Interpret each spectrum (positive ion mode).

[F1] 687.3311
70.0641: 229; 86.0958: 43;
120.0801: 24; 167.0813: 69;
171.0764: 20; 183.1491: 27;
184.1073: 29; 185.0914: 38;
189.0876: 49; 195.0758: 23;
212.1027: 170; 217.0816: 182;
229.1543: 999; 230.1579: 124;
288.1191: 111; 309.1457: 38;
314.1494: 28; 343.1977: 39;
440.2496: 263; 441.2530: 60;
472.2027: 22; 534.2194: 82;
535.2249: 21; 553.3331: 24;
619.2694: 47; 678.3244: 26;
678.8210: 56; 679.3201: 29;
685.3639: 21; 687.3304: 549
Not annotated. It comes off at 378 s.

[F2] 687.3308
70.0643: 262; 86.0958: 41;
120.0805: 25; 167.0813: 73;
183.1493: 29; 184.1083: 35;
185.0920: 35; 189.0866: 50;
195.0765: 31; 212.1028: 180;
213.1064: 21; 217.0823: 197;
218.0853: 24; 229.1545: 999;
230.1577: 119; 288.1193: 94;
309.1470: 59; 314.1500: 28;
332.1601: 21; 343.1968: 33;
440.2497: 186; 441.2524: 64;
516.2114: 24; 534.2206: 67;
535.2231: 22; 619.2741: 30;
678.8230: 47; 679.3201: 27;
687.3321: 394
Not annotated. It comes off at 379 s.

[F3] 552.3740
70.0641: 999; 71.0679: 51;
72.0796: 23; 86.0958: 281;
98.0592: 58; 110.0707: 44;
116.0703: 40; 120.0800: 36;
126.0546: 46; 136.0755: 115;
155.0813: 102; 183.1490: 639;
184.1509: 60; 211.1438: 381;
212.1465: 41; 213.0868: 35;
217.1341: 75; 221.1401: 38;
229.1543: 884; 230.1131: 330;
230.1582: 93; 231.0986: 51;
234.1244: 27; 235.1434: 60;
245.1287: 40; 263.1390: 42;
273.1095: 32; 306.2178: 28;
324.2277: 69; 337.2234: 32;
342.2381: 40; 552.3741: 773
Ion C28H50N5O6+, likely [M+H]+ of C28H49N5O6; structure open. Likely class: Carboxylic acids and derivatives. It comes off at 383 s.
Chance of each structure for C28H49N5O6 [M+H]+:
  0.23 CC(C)CC(N)C(=O)N1CCCC1C(=O)NC(CC(C)C)C(=O)N1CCCC1C(=O)NC(CC(C)C)C(=O)O
  0.08 CCC(C)C(N)C(=O)N1CCCC1C(=O)NC(C(=O)N1CCCC1C(=O)NC(C(=O)O)C(C)CC)C(C)CC (in silico)
  0.69 other
Fragment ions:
  552.3741: C28H50N5O6+ precursor
  342.2381: C17H32N3O4+
  235.1434: C13H19N2O2+
  230.1131: C9H16N3O4+
  229.1543: C11H21N2O3+
  211.1438: C11H19N2O2+
  183.1490: C10H19N2O+
  155.0813: C7H11N2O2+
  136.0755: C8H10NO+
  126.0546: C6H8NO2+
  116.0703: C5H10NO2+
  110.0707: C5H8N3+
  98.0592: C5H8NO+
  86.0958: C5H12N+
  70.0641: C4H8N+

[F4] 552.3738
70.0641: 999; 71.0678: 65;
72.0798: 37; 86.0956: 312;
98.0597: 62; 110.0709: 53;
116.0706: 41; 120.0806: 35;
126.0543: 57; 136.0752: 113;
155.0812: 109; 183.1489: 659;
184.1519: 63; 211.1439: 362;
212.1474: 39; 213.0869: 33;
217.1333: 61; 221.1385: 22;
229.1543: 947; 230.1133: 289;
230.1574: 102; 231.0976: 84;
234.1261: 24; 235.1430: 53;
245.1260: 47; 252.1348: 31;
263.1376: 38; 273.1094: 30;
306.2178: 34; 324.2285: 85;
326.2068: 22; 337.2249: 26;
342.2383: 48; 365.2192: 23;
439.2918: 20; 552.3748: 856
Ion C28H50N5O6+, likely [M+H]+ of C28H49N5O6; structure open. Likely class: Carboxylic acids and derivatives. It comes off at 384 s.
Chance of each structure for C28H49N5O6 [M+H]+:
  0.23 CC(C)CC(N)C(=O)N1CCCC1C(=O)NC(CC(C)C)C(=O)N1CCCC1C(=O)NC(CC(C)C)C(=O)O
  0.08 CCC(C)C(N)C(=O)N1CCCC1C(=O)NC(C(=O)N1CCCC1C(=O)NC(C(=O)O)C(C)CC)C(C)CC (in silico)
  0.69 other
Fragment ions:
  552.3748: C28H50N5O6+ precursor
  235.1430: C13H19N2O2+
  229.1543: C11H21N2O3+
  217.1333: C13H17N2O+
  211.1439: C11H19N2O2+
  183.1489: C10H19N2O+
  155.0812: C7H11N2O2+
  136.0752: C8H10NO+
  126.0543: C6H8NO2+
  116.0706: C5H10NO2+
  110.0709: C5H8N3+
  98.0597: C5H8NO+
  86.0956: C5H12N+
  70.0641: C4H8N+

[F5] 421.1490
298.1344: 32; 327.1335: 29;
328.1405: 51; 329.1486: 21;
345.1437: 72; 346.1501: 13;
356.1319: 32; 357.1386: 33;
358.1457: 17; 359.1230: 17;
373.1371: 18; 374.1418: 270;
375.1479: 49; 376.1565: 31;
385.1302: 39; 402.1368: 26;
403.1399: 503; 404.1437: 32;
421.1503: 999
Not annotated. It comes off at 386 s.

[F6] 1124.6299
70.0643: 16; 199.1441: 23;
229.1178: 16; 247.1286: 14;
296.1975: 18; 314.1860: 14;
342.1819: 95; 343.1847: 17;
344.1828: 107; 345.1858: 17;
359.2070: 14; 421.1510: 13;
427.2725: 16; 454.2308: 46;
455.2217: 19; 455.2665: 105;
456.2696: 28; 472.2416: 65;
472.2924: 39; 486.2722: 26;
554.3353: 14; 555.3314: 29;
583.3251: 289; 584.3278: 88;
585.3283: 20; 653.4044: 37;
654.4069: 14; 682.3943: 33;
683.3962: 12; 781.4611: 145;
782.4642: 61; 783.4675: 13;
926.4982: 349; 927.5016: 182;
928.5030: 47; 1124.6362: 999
No annotation. It comes off at 394 s.

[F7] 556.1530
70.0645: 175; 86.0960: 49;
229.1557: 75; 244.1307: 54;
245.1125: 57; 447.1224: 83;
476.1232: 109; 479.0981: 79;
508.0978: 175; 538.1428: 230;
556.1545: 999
Precursor ion composition C25H21F3N7O5+; no structure assigned. It comes off at 398 s.
Fragment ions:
  556.1545: C25H21F3N7O5+ precursor
  538.1428: C25H19F3N7O4+
  476.1232: C23H17FN6O5+•
  86.0960: C5H12N+
  70.0645: C4H8N+

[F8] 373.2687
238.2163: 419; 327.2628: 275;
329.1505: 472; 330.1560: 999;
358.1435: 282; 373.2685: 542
No annotation. It comes off at 404 s.

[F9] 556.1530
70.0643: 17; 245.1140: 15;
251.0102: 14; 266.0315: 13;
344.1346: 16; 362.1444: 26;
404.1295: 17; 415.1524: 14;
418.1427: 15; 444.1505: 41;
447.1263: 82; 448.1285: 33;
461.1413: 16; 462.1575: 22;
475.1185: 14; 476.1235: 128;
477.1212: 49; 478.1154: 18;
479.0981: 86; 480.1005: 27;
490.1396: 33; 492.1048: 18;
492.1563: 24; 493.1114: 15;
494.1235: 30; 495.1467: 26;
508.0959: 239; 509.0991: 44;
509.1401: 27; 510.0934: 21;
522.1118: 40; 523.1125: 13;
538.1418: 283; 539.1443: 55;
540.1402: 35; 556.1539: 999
Precursor ion composition C25H21F3N7O5+; no structure assigned. It comes off at 405 s.
Fragment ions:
  556.1539: C25H21F3N7O5+ precursor
  538.1418: C25H19F3N7O4+
  522.1118: C24H15F3N7O4+
  508.0959: C23H13F3N7O4+
  494.1235: C24H18F2N5O5+
  490.1396: C24H18F2N7O3+
  476.1235: C23H16F2N7O3+
  461.1413: C22H20F3N4O4+
  444.1505: C23H21F3N3O3+
  70.0643: C4H8N+

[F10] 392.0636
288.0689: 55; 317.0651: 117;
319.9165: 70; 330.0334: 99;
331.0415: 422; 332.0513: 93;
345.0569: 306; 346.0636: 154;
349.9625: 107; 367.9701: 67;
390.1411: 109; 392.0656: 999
Unknown. It comes off at 409 s.

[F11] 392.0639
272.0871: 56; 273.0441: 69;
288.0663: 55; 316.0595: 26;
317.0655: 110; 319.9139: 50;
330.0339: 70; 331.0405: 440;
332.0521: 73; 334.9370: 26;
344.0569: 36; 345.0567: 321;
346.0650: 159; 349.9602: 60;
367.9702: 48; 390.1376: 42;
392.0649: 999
Unknown. It comes off at 412 s.

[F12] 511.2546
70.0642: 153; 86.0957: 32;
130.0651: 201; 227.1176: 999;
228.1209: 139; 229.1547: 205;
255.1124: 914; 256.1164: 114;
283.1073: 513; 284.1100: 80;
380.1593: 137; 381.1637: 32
Ion C27H35N4O6+, likely [M+H]+ of C27H34N4O6; structure open. It comes off at 418 s.
Fragment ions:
  380.1593: C21H22N3O4+
  283.1073: C16H15N2O3+
  255.1124: C15H15N2O2+
  227.1176: C14H15N2O+
  130.0651: C9H8N+
  70.0642: C4H8N+

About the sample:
Sample origin: Burkholderia cenocepacia
MS platform: impact II
Sample metadata: strain: J2315; extract: C18 SPE; method: positive mode, impact II; medium: M9 minimal medium; genotype: wild type
Dataset: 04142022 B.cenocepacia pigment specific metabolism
